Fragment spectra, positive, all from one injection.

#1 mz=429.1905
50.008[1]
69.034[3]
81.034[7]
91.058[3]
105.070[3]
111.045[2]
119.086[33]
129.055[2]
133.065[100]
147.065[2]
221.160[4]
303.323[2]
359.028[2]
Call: Best ion formula, uncertain: C24H29O7+. Confidence 0.88. RT = 4.4 min.
Assigned peaks: 81.034 C5H5O+ | 119.086 C9H11+ | 133.065 C9H9O+

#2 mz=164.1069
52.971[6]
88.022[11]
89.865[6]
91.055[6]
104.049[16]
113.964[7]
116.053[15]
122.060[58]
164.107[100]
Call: C10H14NO+; most likely C10H13NO as [M+H]+. No structure assigned. Confidence 0.94. RT = 4.4 min.
Assigned peaks: 91.055 C7H7+ (loss of C3H7NO) | 104.049 C7H6N+ (loss of C3H8O) | 122.060 C7H8NO+ (loss of C3H6) | 164.107 C10H14NO+ precursor
Structure candidates for C10H13NO [M+H]+, most likely first: N-Propylbenzamide, CCCNC(=O)c1ccccc1 (0.16) | N-propan-2-ylbenzamide, CC(C)NC(=O)c1ccccc1 (0.04) | not listed (0.80)

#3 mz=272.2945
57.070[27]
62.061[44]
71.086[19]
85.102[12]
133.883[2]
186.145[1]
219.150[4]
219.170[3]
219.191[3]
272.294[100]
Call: C17H38NO+; most likely C17H37NO as [M+H]+. No structure assigned. Confidence 0.98. RT = 4.5 min.
Assigned peaks: 57.070 C4H9+ | 62.061 C2H8NO+ | 71.086 C5H11+ | 85.102 C6H13+ | 272.294 C17H38NO+ precursor
Structure candidates for C17H37NO [M+H]+, most likely first: CCCCCCCCCCCCCC(C)NCCO (in silico) (0.12) | 2-pentadecoxyethanamine, CCCCCCCCCCCCCCCOCCN (0.10) | not listed (0.78)

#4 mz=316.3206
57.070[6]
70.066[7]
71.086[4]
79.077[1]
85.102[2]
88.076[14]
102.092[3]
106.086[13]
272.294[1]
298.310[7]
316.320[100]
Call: Ion formula C19H42NO2+; adduct and structure open. Confidence 1.00. RT = 4.5 min.
Assigned peaks: 57.070 C4H9+ | 71.086 C5H11+ | 85.102 C6H13+ | 272.294 C17H38NO+ (loss of C2H4O) | 298.310 C19H40NO+ (loss of H2O) | 316.320 C19H42NO2+ precursor

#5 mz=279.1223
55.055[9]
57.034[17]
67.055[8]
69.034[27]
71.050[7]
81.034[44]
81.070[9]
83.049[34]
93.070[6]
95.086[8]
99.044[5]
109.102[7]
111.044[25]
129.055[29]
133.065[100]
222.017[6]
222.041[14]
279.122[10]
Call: Ion formula C15H19O5+; adduct and structure open. Confidence 1.00. RT = 4.6 min.
Assigned peaks: 55.055 C4H7+ | 57.034 C3H5O+ | 67.055 C5H7+ | 69.034 C4H5O+ | 71.050 C4H7O+ | 81.034 C5H5O+ | 81.070 C6H9+ | 83.049 C5H7O+ | 93.070 C7H9+ | 95.086 C7H11+ | 99.044 C5H7O2+ | 109.102 C8H13+ | 111.044 C6H7O2+ | 129.055 C6H9O3+ | 133.065 C9H9O+ | 279.122 C15H19O5+ precursor

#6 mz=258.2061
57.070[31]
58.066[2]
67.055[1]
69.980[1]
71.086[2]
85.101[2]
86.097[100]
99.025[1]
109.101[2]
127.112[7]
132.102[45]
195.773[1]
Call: C14H27NO3, seen as [M+H]+. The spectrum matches Leu-C8:0, CCCCCCCC(=O)NC(CC(C)C)C(=O)O (MSI level 2). Regioisomers cannot be ruled out by MS2. RT = 4.6 min.
Assigned peaks: 57.070 C4H9+ | 67.055 C5H7+ | 86.097 C5H12N+ | 109.101 C8H13+ | 127.112 C8H15O+ | 132.102 C6H14NO2+

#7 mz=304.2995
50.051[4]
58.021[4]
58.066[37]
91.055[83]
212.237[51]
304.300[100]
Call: Benzododecinium, CCCCCCCCCCCC[N+](C)(C)Cc1ccccc1 or a close isomer (C21H38N, [M]+). Likely class: Benzene and substituted derivatives. Confidence 0.97. RT = 4.6 min.
Assigned peaks: 58.066 C3H8N+ | 91.055 C7H7+ | 212.237 C14H30N+ (loss of C7H8) | 304.300 C21H38N+ precursor
Structure candidates for C21H38N [M]+, most likely first: Benzododecinium, CCCCCCCCCCCC[N+](C)(C)Cc1ccccc1 (0.97) | not listed (0.03)

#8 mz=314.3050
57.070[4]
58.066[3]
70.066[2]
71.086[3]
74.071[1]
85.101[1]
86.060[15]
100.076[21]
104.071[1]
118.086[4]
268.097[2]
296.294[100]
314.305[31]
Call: C19H40NO2+; most likely C19H39NO2 as [M+H]+. No structure assigned. Confidence 0.88. RT = 4.6 min.
Assigned peaks: 57.070 C4H9+ | 86.060 C4H8NO+ | 100.076 C5H10NO+ | 296.294 C19H38NO+ (loss of H2O) | 314.305 C19H40NO2+ precursor

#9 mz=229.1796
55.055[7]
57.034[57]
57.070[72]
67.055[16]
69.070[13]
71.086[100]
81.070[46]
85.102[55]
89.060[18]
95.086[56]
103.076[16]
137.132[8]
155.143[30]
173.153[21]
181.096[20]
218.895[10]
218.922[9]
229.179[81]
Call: Lipid MG 10:0 (C13H26O4, [M+H-H2O]+); chains and positions are not fixed. Confidence 0.94. RT = 4.6 min.
Assigned peaks: 55.055 C4H7+ | 57.034 C3H5O+ | 57.070 C4H9+ | 67.055 C5H7+ | 69.070 C5H9+ | 71.086 C5H11+ | 81.070 C6H9+ | 85.102 C6H13+ | 95.086 C7H11+ | 103.076 C5H11O2+ | 137.132 C10H17+ (loss of C3H8O3) | 155.143 C10H19O+ (loss of C3H6O2) | 173.153 C10H21O2+ (loss of C3H4O) | 229.179 C13H25O3+ precursor

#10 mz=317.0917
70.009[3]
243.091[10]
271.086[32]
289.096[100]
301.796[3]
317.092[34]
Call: C19H13N2O3+; most likely C19H12N2O3 as [M+H]+. No structure assigned. Confidence 0.99. RT = 4.8 min.
Assigned peaks: 243.091 C17H11N2+ (loss of C2H2O3) | 271.086 C18H11N2O+ (loss of CH2O2) | 289.096 C18H13N2O2+ (loss of CO) | 317.092 C19H13N2O3+ precursor
Structure candidates for C19H12N2O3 [M+H]+, most likely first: 1-benzoyl-9H-pyrido[3,4-b]indole-3-carboxylic acid, O=C(O)c1cc2c([nH]c3ccccc32)c(C(=O)c2ccccc2)n1 (0.44) | O=Cc1c2[nH]c3ccc(O)cc3c2cc2[nH]c3ccc(O)cc3c12 (0.07) | O=Cc1c2[nH]c3ccc(O)cc3c2cc2[nH]c3c(O)cccc3c12 (0.07) | O=Cc1c2[nH]c3c(O)cccc3c2cc2[nH]c3ccc(O)cc3c12 (0.05) | not listed (0.37)

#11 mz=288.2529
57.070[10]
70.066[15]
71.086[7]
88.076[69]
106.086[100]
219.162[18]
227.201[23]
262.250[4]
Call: C16H33NO3, seen as [M+H]+. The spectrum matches Lauryl diethanolamide, CCCCCCCCCCCC(=O)N(CCO)CCO (MSI level 2). The spectrum does not place double bonds or branches. (Lipids and lipid-like molecules > Fatty Acyls). RT = 4.8 min.
Assigned peaks: 57.070 C4H9+ | 70.066 C4H8N+ | 71.086 C5H11+ | 88.076 C4H10NO+ | 106.086 C4H12NO2+ | 227.201 C14H27O2+ (loss of C2H7NO)

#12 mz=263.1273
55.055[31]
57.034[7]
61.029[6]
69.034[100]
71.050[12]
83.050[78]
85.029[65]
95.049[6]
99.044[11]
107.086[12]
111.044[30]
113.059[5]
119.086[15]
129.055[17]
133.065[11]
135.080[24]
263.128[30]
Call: Ion formula C15H19O4+; adduct and structure open. Confidence 0.97. RT = 4.9 min.
Assigned peaks: 55.055 C4H7+ | 57.034 C3H5O+ | 61.029 C2H5O2+ | 69.034 C4H5O+ | 71.050 C4H7O+ | 83.050 C5H7O+ | 85.029 C4H5O2+ | 95.049 C6H7O+ | 99.044 C5H7O2+ | 107.086 C8H11+ | 111.044 C6H7O2+ | 113.059 C6H9O2+ | 119.086 C9H11+ | 129.055 C6H9O3+ | 133.065 C9H9O+ | 135.080 C9H11O+ | 263.128 C15H19O4+ precursor

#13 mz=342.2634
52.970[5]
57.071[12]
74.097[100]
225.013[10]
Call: Ion formula C19H36NO4+; adduct and structure open. Confidence 0.93. RT = 4.9 min.
Assigned peaks: 57.071 C4H9+ | 74.097 C4H12N+

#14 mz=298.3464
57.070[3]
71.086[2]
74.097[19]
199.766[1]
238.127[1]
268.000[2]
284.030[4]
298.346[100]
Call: Ion formula C20H44N+; adduct and structure open. Likely class: Organonitrogen compounds. Confidence 1.00. RT = 5.1 min.
Assigned peaks: 57.070 C4H9+ | 71.086 C5H11+ | 74.097 C4H12N+ | 298.346 C20H44N+ precursor

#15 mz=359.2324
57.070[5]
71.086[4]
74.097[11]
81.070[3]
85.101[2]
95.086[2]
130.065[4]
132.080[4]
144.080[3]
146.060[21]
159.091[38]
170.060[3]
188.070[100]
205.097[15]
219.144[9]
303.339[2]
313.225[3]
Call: Level 2: C10:0 N-Acyl Tryptophan | C21H30N2O3 | [M+H]+ | CCCCCCCCCC(=O)NC(Cc1c[nH]c2ccccc12)C(=O)O No standard was run, so an isomer is possible. RT = 5.3 min.
Assigned peaks: 81.070 C6H9+ | 85.101 C6H13+ from *CCCCCC | 95.086 C7H11+ | 130.065 C9H8N+ indolylmethyl (quinolinium) | 132.080 C9H10N+ from *Cc1c[nH]c2ccccc12 | 144.080 C10H10N+ | 146.060 C9H8NO+ | 159.091 C10H11N2+ tryptophan immonium | 170.060 C11H8NO+ | 188.070 C11H10NO2+ from *C(Cc1c[nH]c2ccccc12)C(=O)O | 205.097 C11H13N2O2+ from *NC(Cc1c[nH]c2ccccc12)C(=O)O

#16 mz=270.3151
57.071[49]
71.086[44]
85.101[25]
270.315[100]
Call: Ion formula C18H40N+; adduct and structure open. Likely class: Organonitrogen compounds. Confidence 1.00. RT = 5.3 min.
Assigned peaks: 57.071 C4H9+ | 71.086 C5H11+ | 85.101 C6H13+ | 270.315 C18H40N+ precursor

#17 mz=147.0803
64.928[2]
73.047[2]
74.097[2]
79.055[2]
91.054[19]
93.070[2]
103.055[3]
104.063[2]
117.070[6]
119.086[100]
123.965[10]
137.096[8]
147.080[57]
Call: Ion formula C10H11O+; adduct and structure open. Likely class: Benzene and substituted derivatives. Confidence 1.00. RT = 5.4 min.
Assigned peaks: 91.054 C7H7+ (loss of C3H4O) | 117.070 C9H9+ (loss of CH2O) | 119.086 C9H11+ (loss of CO) | 147.080 C10H11O+ precursor

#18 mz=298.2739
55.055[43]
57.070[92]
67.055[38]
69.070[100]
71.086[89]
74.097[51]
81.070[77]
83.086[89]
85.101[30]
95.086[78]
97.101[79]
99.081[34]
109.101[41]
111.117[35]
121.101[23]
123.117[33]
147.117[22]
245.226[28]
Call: Ion formula C18H36NO2+; adduct and structure open. Confidence 1.00. RT = 5.5 min.
Assigned peaks: 55.055 C4H7+ | 57.070 C4H9+ | 67.055 C5H7+ | 69.070 C5H9+ | 71.086 C5H11+ | 74.097 C4H12N+ | 81.070 C6H9+ | 83.086 C6H11+ | 85.101 C6H13+ | 95.086 C7H11+ | 97.101 C7H13+ | 99.081 C6H11O+ | 109.101 C8H13+ | 111.117 C8H15+ | 121.101 C9H13+ | 123.117 C9H15+ | 147.117 C11H15+ | 245.226 C18H29+ (loss of 2 H2O + NH3)

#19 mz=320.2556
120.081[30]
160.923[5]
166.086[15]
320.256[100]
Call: Ion formula C18H35NNaO2+; adduct and structure open. This ion alone may not settle the call. Confidence 0.98. RT = 5.5 min.
Assigned peaks: 120.081 C8H10N+ | 320.256 C18H35NNaO2+ precursor

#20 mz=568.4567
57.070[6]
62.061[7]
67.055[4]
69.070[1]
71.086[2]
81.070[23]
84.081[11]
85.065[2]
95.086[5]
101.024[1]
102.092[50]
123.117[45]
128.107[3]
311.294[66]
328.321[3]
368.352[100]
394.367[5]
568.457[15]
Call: C33H62NO6+; most likely C33H61NO6 as [M+H]+. No structure assigned. Likely class: Fatty Acyls. Confidence 0.97. RT = 5.5 min.
Assigned peaks: 57.070 C4H9+ | 62.061 C2H8NO+ | 81.070 C6H9+ | 84.081 C5H10N+ | 95.086 C7H11+ | 102.092 C5H12NO+ | 123.117 C9H15+ | 311.294 C20H39O2+ | 368.352 C23H46NO2+ | 568.457 C33H62NO6+ precursor
Structure candidates for C33H61NO6 [M+H]+, most likely first: CCCCCCCCCCCCCCCCCC(=O)OCCN1C(C)(C)CC(OC(=O)CCC(=O)O)CC1(C)C (in silico) (0.22) | not listed (0.78)

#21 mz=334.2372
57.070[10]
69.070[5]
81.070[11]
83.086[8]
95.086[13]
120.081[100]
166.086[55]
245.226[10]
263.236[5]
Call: C20H32NO3+; most likely C20H31NO3 as [M+H]+. No structure assigned. Likely class: Carboxylic acids and derivatives. Confidence 0.99. RT = 5.5 min.
Assigned peaks: 57.070 C4H9+ | 69.070 C5H9+ | 81.070 C6H9+ | 83.086 C6H11+ | 95.086 C7H11+ | 120.081 C8H10N+ | 166.086 C9H12NO2+ | 245.226 C18H29+ (loss of C2H3NO3)

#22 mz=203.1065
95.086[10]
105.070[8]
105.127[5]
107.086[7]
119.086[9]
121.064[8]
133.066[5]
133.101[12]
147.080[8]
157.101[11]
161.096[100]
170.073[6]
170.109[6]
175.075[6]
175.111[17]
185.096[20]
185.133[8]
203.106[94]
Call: Ion formula C13H15O2+; adduct and structure open. Confidence 1.00. RT = 5.5 min.
Assigned peaks: 95.086 C7H11+ | 105.070 C8H9+ (loss of C5H6O2) | 107.086 C8H11+ (loss of C5H4O2) | 119.086 C9H11+ (loss of C4H4O2) | 121.064 C8H9O+ (loss of C5H6O) | 133.066 C9H9O+ (loss of C4H6O) | 133.101 C10H13+ (loss of C3H2O2) | 147.080 C10H11O+ (loss of C3H4O) | 157.101 C12H13+ (loss of CH2O2) | 161.096 C11H13O+ (loss of C2H2O) | 175.075 C11H11O2+ (loss of C2H4) | 175.111 C12H15O+ (loss of CO) | 185.096 C13H13O+ (loss of H2O) | 203.106 C13H15O2+ precursor

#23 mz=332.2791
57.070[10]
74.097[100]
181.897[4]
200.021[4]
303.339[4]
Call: Ion formula C18H38NO4+; adduct and structure open. Confidence 0.98. RT = 5.6 min.
Assigned peaks: 57.070 C4H9+ | 74.097 C4H12N+
Structure candidates for C18H37NO4 [M+H]+, most likely first: 3-(diethylamino)-1-(trioxidanyl)tetradecan-6-one, CCCCCCCCC(=O)CCC(CCOOO)N(CC)CC (0.12) | not listed (0.88)

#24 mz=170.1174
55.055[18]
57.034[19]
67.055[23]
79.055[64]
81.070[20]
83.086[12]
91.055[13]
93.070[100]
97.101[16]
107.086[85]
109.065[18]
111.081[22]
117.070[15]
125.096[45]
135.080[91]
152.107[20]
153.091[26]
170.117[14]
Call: Ion formula C9H16NO2+; adduct and structure open. Confidence 1.00. RT = 5.7 min.
Assigned peaks: 55.055 C4H7+ | 57.034 C3H5O+ | 67.055 C5H7+ | 79.055 C6H7+ (loss of C3H9NO2) | 81.070 C6H9+ (loss of C3H7NO2) | 83.086 C6H11+ (loss of C3H5NO2) | 91.055 C7H7+ (loss of C2H9NO2) | 93.070 C7H9+ (loss of C2H7NO2) | 97.101 C7H13+ (loss of C2H3NO2) | 107.086 C8H11+ (loss of CH5NO2) | 109.065 C7H9O+ (loss of C2H7NO) | 111.081 C7H11O+ (loss of C2H5NO) | 117.070 C9H9+ (loss of 2 H2O + NH3) | 125.096 C8H13O+ (loss of CH3NO) | 135.080 C9H11O+ (loss of H2O + NH3) | 152.107 C9H14NO+ (loss of H2O) | 153.091 C9H13O2+ (loss of NH3) | 170.117 C9H16NO2+ precursor

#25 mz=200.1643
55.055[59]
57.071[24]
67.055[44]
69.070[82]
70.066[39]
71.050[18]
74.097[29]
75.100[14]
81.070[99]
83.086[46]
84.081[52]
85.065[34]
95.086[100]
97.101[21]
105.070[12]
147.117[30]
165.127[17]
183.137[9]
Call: Ion formula C11H22NO2+; adduct and structure open. Confidence 0.99. RT = 5.7 min.
Assigned peaks: 55.055 C4H7+ | 57.071 C4H9+ | 67.055 C5H7+ | 69.070 C5H9+ | 71.050 C4H7O+ | 81.070 C6H9+ | 83.086 C6H11+ | 85.065 C5H9O+ | 95.086 C7H11+ | 97.101 C7H13+ | 105.070 C8H9+ (loss of C3H13NO2) | 147.117 C11H15+ (loss of 2 H2O + NH3) | 165.127 C11H17O+ (loss of H2O + NH3) | 183.137 C11H19O2+ (loss of NH3)

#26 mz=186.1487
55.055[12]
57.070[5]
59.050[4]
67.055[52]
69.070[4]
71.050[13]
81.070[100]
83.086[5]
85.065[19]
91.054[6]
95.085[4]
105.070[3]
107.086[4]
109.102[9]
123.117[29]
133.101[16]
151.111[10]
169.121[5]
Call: Ion formula C10H20NO2+; adduct and structure open. Confidence 1.00. RT = 5.7 min.
Assigned peaks: 55.055 C4H7+ | 57.070 C4H9+ | 59.050 C3H7O+ | 67.055 C5H7+ | 71.050 C4H7O+ | 81.070 C6H9+ | 83.086 C6H11+ | 85.065 C5H9O+ | 91.054 C7H7+ (loss of C3H13NO2) | 95.085 C7H11+ (loss of C3H9NO2) | 107.086 C8H11+ (loss of C2H9NO2) | 109.102 C8H13+ (loss of C2H7NO2) | 123.117 C9H15+ (loss of CH5NO2) | 133.101 C10H13+ (loss of 2 H2O + NH3) | 151.111 C10H15O+ (loss of H2O + NH3)

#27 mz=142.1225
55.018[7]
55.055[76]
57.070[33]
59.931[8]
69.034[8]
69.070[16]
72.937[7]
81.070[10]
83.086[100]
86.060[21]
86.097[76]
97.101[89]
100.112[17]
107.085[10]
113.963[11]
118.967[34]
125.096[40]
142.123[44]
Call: Ion formula C8H16NO+; adduct and structure open. Confidence 0.99. RT = 5.7 min.
Assigned peaks: 55.018 C3H3O+ (loss of C5H13N) | 55.055 C4H7+ (loss of C4H9NO) | 57.070 C4H9+ (loss of C4H7NO) | 69.034 C4H5O+ (loss of C4H11N) | 69.070 C5H9+ (loss of C3H7NO) | 81.070 C6H9+ (loss of C2H7NO) | 83.086 C6H11+ (loss of C2H5NO) | 86.060 C4H8NO+ (loss of C4H8) | 86.097 C5H12N+ (loss of C3H4O) | 97.101 C7H13+ (loss of CH3NO) | 100.112 C6H14N+ (loss of C2H2O) | 107.085 C8H11+ (loss of H2O + NH3) | 125.096 C8H13O+ (loss of NH3) | 142.123 C8H16NO+ precursor

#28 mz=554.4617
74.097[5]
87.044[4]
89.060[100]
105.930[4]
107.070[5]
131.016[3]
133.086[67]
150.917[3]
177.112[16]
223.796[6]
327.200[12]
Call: C29H64NO8+; most likely C29H60O8 as [M+NH4]+. No structure assigned. Confidence 0.97. RT = 5.8 min.
Assigned peaks: 87.044 C4H7O2+ | 107.070 C4H11O3+
Structure candidates for C29H60O8 [M+NH4]+, most likely first: CCCCCCCCCCCCCCCOCCOCCOCCOCCOCCOCCOCCO (0.24) | CCCCCCCCCCCCCC(C)OCCOCCOCCOCCOCCOCCOCCO (in silico) (0.06) | not listed (0.70)

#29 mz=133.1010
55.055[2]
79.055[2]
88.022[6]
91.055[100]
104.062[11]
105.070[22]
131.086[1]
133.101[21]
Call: Ion formula C10H13+; adduct and structure open. May be an in-source fragment. Confidence 0.99. RT = 5.8 min.
Assigned peaks: 91.055 C7H7+ (loss of C3H6) | 104.062 C8H8+• | 105.070 C8H9+ (loss of C2H4) | 133.101 C10H13+ precursor

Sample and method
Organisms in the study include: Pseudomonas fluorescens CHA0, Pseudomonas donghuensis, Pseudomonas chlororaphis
Mass spectrometer: Q Exactive HF
Preparation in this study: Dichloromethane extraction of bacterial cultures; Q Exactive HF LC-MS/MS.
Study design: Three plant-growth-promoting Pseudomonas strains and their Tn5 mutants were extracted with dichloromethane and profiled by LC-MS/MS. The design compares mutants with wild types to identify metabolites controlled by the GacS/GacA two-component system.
This injection: extract: dichloromethane
Dataset: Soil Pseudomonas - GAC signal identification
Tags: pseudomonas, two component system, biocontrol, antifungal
